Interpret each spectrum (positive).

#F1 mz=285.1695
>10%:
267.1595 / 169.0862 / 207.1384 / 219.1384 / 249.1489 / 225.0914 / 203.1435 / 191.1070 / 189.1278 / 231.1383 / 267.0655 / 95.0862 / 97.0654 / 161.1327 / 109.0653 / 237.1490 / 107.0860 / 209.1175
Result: The ion is C15H25O5+. RT = 628 s.
Peak assignments: m/z 267.1595 C15H23O4+ loss of H2O; m/z 249.1489 C15H21O3+ loss of 2 H2O; m/z 237.1490 C14H21O3+ loss of CH4O2; m/z 231.1383 C15H19O2+ loss of 3 H2O; m/z 219.1384 C14H19O2+ loss of CH6O3; m/z 209.1175 C12H17O3+ loss of C3H8O2; m/z 207.1384 C13H19O2+ loss of C2H6O3; m/z 203.1435 C14H19O+ loss of CH6O4; m/z 191.1070 C12H15O2+ loss of C3H10O3; m/z 189.1278 C13H17O+ loss of C2H8O4; m/z 169.0862 C9H13O3+; m/z 161.1327 C12H17+; m/z 109.0653 C7H9O+; m/z 107.0860 C8H11+; m/z 97.0654 C6H9O+; m/z 95.0862 C7H11+

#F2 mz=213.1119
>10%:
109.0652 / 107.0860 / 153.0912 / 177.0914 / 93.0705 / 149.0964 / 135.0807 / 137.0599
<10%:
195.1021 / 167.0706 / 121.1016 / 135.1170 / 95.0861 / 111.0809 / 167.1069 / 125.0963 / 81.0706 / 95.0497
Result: The ion is C11H17O4+. RT = 627 s.
Peak assignments: m/z 195.1021 C11H15O3+ loss of H2O; m/z 177.0914 C11H13O2+ loss of 2 H2O; m/z 167.1069 C10H15O2+ loss of CH2O2; m/z 167.0706 C9H11O3+ loss of C2H6O; m/z 153.0912 C9H13O2+ loss of C2H4O2; m/z 149.0964 C10H13O+ loss of CH2O2 + H2O; m/z 137.0599 C8H9O2+ loss of C3H8O2; m/z 135.1170 C10H15+ loss of CH2O4; m/z 135.0807 C9H11O+ loss of C2H6O3; m/z 125.0963 C8H13O+ loss of C3H4O3; m/z 121.1016 C9H13+ loss of C2H4O4; m/z 111.0809 C7H11O+; m/z 109.0652 C7H9O+; m/z 107.0860 C8H11+; m/z 95.0861 C7H11+; m/z 95.0497 C6H7O+; m/z 93.0705 C7H9+; m/z 81.0706 C6H9+

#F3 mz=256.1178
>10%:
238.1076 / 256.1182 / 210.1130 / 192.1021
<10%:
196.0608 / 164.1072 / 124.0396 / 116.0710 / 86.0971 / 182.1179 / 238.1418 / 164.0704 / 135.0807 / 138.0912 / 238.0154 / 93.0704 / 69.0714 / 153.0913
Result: C12H18NO5+; most likely C12H17NO5 as [M+H]+. No structure assigned. RT = 626 s.
Peak assignments: m/z 256.1182 C12H18NO5+ precursor; m/z 238.1076 C12H16NO4+ loss of H2O; m/z 210.1130 C11H16NO3+ loss of CH2O2; m/z 196.0608 C9H10NO4+ loss of C3H8O; m/z 192.1021 C11H14NO2+ loss of CH2O2 + H2O; m/z 182.1179 C10H16NO2+ loss of C2H2O3; m/z 164.1072 C10H14NO+ loss of C2H4O4; m/z 164.0704 C9H10NO2+ loss of C3H8O3; m/z 138.0912 C8H12NO+; m/z 135.0807 C9H11O+; m/z 124.0396 C6H6NO2+; m/z 116.0710 C5H10NO2+; m/z 86.0971 C5H12N+

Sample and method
Sample origin: Mus musculus
Acquired on: Q-Exactive
Study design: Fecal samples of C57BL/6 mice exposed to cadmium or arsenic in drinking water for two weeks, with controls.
Sample: method: nanoLC Q-Exactive positive DDA; material: feces; time: 2 weeks exposure; strain: C57BL/6; medium: drinking water
Title: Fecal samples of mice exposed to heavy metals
